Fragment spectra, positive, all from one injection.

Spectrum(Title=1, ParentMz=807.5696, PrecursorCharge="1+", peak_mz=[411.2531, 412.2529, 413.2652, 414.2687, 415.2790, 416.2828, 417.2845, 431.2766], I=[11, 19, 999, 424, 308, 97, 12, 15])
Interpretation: Composition C48H80NaO8+; not identified further. Likely class: Steroids and steroid derivatives. Eluted at 340 s.
Candidates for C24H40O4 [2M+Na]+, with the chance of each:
12% ChenoDeoxyCholic acid, CC(CCC(=O)O)C1CCC2C3C(O)CC4CC(O)CCC4(C)C3CCC12C
9% Hyodeoxycholic acid, CC(CCC(=O)O)C1CCC2C3CC(O)C4CC(O)CCC4(C)C3CCC12C
7% CC(CCC(=O)O)C1CCC2C3CCC4CC(O)CCC4(C)C3C(O)CC12C
3% Isodeoxycholic acid, CC(CCC(=O)O)C1CCC2C3C(O)CC4CCCCC4(C)C3CC(O)C12C
69% something else

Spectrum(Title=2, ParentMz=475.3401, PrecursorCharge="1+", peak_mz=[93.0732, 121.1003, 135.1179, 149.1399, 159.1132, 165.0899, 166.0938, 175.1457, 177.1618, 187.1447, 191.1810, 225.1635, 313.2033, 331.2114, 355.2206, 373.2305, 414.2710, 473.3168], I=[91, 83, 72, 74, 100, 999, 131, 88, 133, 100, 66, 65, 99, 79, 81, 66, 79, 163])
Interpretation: Composition C29H47O5+; not identified further. Eluted at 354 s.

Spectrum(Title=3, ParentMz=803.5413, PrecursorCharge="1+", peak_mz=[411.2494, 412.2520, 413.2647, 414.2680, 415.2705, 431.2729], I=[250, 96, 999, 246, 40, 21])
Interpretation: Composition C48H76NaO8+; not identified further. Eluted at 346 s.

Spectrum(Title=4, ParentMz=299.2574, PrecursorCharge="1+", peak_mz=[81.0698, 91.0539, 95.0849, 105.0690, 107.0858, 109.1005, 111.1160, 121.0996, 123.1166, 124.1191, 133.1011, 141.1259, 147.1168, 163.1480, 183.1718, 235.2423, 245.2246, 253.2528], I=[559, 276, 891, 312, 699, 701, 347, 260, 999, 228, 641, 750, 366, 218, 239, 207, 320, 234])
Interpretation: Composition C18H35O3+; not identified further. Likely class: Fatty Acyls. Eluted at 443 s.

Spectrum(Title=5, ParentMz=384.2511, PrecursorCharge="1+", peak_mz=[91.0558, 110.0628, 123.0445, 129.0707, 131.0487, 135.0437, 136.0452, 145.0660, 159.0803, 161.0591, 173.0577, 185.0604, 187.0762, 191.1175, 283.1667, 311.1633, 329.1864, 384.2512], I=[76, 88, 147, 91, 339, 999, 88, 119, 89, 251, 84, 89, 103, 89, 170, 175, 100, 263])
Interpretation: Composition C24H34NO3+; not identified further. Likely class: Benzodioxoles. Eluted at 459 s.

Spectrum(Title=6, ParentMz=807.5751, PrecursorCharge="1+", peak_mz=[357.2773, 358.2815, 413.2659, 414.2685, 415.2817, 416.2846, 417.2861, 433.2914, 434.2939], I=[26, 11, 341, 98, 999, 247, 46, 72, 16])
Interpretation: Composition C48H80NaO8+; not identified further. Eluted at 363 s.

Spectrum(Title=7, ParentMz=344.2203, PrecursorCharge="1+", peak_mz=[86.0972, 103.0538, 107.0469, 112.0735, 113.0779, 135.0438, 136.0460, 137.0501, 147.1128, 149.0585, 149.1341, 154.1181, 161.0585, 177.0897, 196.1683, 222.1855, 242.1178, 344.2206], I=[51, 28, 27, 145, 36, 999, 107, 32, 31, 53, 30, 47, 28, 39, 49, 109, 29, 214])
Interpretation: Tentative: Piperolein B (C21H29NO3, [M+H]+), C1CCN(C(=O)CCCCCCC=Cc2ccc3c(c2)OCO3)CC1, or a close isomer. Eluted at 416 s.

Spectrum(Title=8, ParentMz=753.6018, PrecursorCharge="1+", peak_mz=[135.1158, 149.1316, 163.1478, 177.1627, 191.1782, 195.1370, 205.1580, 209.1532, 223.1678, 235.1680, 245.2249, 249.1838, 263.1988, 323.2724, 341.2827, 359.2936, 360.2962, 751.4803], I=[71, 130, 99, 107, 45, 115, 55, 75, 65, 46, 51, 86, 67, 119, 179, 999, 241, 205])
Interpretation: Composition C48H81O6+; not identified further. Likely class: Steroids and steroid derivatives. Eluted at 421 s.

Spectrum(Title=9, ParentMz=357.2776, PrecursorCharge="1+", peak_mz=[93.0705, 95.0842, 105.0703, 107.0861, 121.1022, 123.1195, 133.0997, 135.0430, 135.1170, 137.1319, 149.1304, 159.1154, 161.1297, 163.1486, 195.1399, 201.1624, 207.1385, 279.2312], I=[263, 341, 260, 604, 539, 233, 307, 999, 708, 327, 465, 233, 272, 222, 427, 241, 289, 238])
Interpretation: Composition C24H37O2+; not identified further. Eluted at 428 s.

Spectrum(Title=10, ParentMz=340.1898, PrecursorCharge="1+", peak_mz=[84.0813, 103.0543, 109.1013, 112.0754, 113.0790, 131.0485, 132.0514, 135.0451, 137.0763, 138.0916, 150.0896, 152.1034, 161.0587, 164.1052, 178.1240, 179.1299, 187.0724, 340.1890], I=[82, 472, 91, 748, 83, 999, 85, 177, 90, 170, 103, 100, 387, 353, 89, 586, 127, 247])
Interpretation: Composition C21H26NO3+; not identified further. Likely class: Benzodioxoles. Eluted at 394 s.

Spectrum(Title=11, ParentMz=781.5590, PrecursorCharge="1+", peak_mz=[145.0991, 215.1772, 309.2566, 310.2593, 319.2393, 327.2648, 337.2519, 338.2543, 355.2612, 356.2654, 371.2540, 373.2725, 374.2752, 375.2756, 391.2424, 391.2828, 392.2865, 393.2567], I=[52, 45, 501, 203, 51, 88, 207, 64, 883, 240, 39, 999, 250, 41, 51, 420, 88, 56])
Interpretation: Composition C48H77O8+; not identified further. Likely class: Steroids and steroid derivatives. Eluted at 345 s.

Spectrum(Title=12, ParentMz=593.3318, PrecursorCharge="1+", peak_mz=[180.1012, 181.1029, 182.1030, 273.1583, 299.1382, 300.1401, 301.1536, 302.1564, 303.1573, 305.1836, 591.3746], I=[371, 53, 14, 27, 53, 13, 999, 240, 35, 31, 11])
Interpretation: Composition C33H45N4O6+; not identified further. Likely class: Tetrapyrroles and derivatives. Eluted at 401 s.

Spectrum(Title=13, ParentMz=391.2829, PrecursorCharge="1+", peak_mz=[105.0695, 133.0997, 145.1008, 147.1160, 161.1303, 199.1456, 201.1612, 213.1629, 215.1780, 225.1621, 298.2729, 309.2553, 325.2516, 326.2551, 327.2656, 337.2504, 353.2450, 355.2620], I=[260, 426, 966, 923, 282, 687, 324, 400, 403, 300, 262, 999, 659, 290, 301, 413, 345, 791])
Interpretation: Formula C24H38O4, ion [M+H]+. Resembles 12-Ketolithocholic acid (CC(CCC(=O)O)C1CCC2C3CCC4CC(O)CCC4(C)C3CC(=O)C12C) but not peak for peak; possibly an isomer. Belongs to Lipids and lipid-like molecules / Steroids and steroid derivatives. Eluted at 350 s.

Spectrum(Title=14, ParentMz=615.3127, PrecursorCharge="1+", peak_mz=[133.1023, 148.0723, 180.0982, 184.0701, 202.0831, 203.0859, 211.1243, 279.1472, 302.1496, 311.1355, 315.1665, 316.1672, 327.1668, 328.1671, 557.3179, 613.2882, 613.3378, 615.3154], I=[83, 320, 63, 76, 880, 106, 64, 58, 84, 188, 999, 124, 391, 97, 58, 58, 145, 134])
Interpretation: Ion C33H44N4NaO6+, likely [M+Na]+ of C33H44N4O6; structure open. Likely class: Tetrapyrroles and derivatives. Eluted at 405 s.
Candidates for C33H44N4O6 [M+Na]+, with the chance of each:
14% C=CC1=C(C)C(Cc2[nH]c(CC3=C(CCC(=O)O)C(C)C(=CC4NC(=O)C(C)C4CC)N3)c(CCC(=O)O)c2C)NC1=O
86% something else

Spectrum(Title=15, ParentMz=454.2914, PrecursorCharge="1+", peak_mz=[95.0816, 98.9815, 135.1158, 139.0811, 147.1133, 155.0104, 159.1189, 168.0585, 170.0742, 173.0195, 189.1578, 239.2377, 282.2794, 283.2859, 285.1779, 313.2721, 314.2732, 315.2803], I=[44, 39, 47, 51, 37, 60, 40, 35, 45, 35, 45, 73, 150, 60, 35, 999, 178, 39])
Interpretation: [M+H]+ of LPE 16:0, C21H44NO7P (rule-based lipid annotation). Branching and the place of the chain on the backbone are not determined. Eluted at 390 s.

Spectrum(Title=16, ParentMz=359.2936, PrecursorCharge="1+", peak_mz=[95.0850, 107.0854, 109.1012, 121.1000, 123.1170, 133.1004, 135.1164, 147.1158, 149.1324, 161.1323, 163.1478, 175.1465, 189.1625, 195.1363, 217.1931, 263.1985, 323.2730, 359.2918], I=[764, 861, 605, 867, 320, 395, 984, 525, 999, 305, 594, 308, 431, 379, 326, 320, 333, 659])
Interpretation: Level 2: Lithocholic acid | C24H40O3 | [M+H-H2O]+ | CC(CCC(=O)O)C1CCC2C3CCC4CC(O)CCC4(C)C3CCC12C. Class: Lipids and lipid-like molecules / Steroids and steroid derivatives. Eluted at 412 s.

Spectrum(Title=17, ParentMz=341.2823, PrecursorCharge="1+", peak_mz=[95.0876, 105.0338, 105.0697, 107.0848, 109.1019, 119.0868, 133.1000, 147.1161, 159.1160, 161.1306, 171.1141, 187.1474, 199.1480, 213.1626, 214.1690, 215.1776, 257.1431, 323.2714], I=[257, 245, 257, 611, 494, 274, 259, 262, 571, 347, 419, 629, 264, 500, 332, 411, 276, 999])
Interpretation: Composition C24H37O+; not identified further. Likely class: Steroids and steroid derivatives. Eluted at 422 s.

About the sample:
Organism or sample type: Homo sapiens
Instrument: maXis (Bruker Daltonics maXis series)
Study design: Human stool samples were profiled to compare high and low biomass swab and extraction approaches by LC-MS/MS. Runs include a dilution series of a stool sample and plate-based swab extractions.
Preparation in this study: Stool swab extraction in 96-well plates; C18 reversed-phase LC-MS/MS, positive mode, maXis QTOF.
Material: human stool
Dose: dilution factor 10
Project: High/Low Biomass Swab/Extraction Study - C18-LC-MS/MS - Positive polarity
